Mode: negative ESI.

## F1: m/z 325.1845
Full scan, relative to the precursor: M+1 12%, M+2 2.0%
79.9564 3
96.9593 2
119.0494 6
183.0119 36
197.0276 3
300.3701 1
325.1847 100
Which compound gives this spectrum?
Likely formula C18H30O3S ([M-H]-, ion C18H29O3S-). Likely class: Benzene and substituted derivatives. tR 2.8 min.
Assigned peaks: 325.1847 C18H29O3S- precursor; 197.0276 C9H9O3S-; 183.0119 C8H7O3S-
Candidates for C18H30O3S [M-H]-, with the chance of each: 4-dodecan-3-ylbenzenesulfonic acid, CCCCCCCCCC(CC)c1ccc(S(=O)(=O)O)cc1 0.14; 2-dodecan-3-ylbenzenesulfonic acid, CCCCCCCCCC(CC)c1ccccc1S(=O)(=O)O 0.05; 4-dodecan-2-ylbenzenesulfonic acid, CCCCCCCCCCC(C)c1ccc(S(=O)(=O)O)cc1 0.05; none of these 0.76

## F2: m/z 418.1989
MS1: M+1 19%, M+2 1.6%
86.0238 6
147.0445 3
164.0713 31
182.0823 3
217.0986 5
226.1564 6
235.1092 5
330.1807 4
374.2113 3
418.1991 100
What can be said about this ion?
Likely formula C21H29N3O6 ([M-H]-, ion C21H28N3O6-). tR 3.0 min.
Assigned peaks: 418.1991 C21H28N3O6- precursor; 374.2113 C20H28N3O4- (loss of CO2); 235.1092 C12H15N2O3-; 226.1564 C11H20N3O2-; 217.0986 C12H13N2O2-; 182.0823 C9H12NO3-; 164.0713 C9H10NO2-; 147.0445 C9H7O2-

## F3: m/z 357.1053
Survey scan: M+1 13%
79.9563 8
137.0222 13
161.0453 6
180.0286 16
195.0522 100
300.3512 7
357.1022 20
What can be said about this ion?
Not annotated. tR 5.7 min.

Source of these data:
Organism: Homo sapiens
Mass spectrometer: Thermo Q Exactive HF hybrid Orbitrap
This injection: material: feces; time: infancy; clinical group: peanut allergic; chromatography: HILIC; SeQuant ZIC-pHILIC (150 x 2.1 mm,5um); allergic infant: Allergic infant
Title: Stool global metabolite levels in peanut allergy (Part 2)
